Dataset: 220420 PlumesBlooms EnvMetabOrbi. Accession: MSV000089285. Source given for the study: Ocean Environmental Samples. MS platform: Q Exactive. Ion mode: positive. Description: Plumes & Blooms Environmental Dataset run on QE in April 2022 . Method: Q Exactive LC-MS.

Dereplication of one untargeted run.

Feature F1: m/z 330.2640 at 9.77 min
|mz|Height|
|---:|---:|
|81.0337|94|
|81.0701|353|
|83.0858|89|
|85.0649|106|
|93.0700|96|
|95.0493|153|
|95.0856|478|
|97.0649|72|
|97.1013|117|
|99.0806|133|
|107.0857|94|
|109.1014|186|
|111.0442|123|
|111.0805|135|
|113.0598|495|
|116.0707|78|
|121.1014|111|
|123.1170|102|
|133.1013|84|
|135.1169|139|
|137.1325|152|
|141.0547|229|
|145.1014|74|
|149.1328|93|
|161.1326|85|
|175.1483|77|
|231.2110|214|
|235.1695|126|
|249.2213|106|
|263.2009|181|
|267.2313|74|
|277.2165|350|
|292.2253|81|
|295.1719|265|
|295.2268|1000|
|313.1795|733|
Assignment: Ion C18H36NO4+, likely [M+NH4]+ of C18H32O4; structure open.
Peaks:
- 81.0337 C5H5O+
- 81.0701 C6H9+
- 83.0858 C6H11+
- 85.0649 C5H9O+
- 93.0700 C7H9+
- 95.0493 C6H7O+
- 95.0856 C7H11+
- 97.0649 C6H9O+
- 97.1013 C7H13+
- 99.0806 C6H11O+
- 107.0857 C8H11+
- 109.1014 C8H13+
- 111.0442 C6H7O2+
- 111.0805 C7H11O+
- 113.0598 C6H9O2+
- 123.1170 C9H15+
- 135.1169 C10H15+
- 137.1325 C10H17+
- 141.0547 C7H9O3+
- 145.1014 C11H13+
- 149.1328 C11H17+
- 161.1326 C12H17+
- 175.1483 C13H19+
- 231.2110 C17H27+
- 235.1695 C15H23O2+
- 249.2213 C17H29O+
- 263.2009 C17H27O2+
- 267.2313 C17H31O2+
- 277.2165 C18H29O2+
- 295.2268 C18H31O3+

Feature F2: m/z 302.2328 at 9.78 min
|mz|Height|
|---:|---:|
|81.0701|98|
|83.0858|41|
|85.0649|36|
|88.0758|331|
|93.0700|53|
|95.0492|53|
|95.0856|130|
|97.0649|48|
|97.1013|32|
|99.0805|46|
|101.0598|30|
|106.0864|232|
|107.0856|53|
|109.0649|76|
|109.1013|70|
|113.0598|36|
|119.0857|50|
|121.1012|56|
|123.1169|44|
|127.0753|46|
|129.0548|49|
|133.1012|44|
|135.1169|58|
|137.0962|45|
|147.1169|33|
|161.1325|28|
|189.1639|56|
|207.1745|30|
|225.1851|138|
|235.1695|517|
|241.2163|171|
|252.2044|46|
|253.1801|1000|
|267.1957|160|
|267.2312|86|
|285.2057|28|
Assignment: The ion is C16H32NO4+.
Peaks:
- 81.0701 C6H9+
- 83.0858 C6H11+
- 93.0700 C7H9+
- 95.0492 C6H7O+
- 95.0856 C7H11+
- 97.0649 C6H9O+
- 99.0805 C6H11O+
- 107.0856 C8H11+
- 109.0649 C7H9O+
- 109.1013 C8H13+
- 119.0857 C9H11+
- 123.1169 C9H15+
- 127.0753 C7H11O2+
- 129.0548 C6H9O3+
- 135.1169 C10H15+
- 137.0962 C9H13O+
- 189.1639 C14H21+
- 225.1851 C14H25O2+
- 235.1695 C15H23O2+
- 241.2163 C15H29O2+
- 253.1801 C15H25O3+
- 267.1957 C16H27O3+

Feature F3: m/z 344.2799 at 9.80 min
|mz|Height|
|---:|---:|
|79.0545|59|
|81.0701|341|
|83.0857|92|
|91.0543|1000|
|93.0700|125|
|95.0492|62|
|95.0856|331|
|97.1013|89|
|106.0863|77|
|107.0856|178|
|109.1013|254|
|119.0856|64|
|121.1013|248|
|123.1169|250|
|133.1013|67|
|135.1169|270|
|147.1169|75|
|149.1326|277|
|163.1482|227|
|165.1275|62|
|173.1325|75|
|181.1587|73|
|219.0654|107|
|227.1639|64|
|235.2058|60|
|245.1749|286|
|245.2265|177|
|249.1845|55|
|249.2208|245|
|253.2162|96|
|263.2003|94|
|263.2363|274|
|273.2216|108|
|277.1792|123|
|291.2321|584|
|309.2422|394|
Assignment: The ion is C19H38NO4+.
Peaks:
- 79.0545 C6H7+
- 81.0701 C6H9+
- 83.0857 C6H11+
- 91.0543 C7H7+
- 93.0700 C7H9+
- 95.0492 C6H7O+
- 95.0856 C7H11+
- 97.1013 C7H13+
- 107.0856 C8H11+
- 109.1013 C8H13+
- 119.0856 C9H11+
- 123.1169 C9H15+
- 135.1169 C10H15+
- 147.1169 C11H15+
- 149.1326 C11H17+
- 163.1482 C12H19+
- 165.1275 C11H17O+
- 173.1325 C13H17+
- 181.1587 C12H21O+
- 227.1639 C13H23O3+
- 235.2058 C16H27O+
- 245.1749 C13H25O4+
- 245.2265 C18H29+
- 249.1845 C16H25O2+
- 249.2208 C17H29O+
- 253.2162 C16H29O2+
- 263.2003 C17H27O2+
- 263.2363 C18H31O+
- 273.2216 C19H29O+
- 291.2321 C19H31O2+
- 309.2422 C19H33O3+
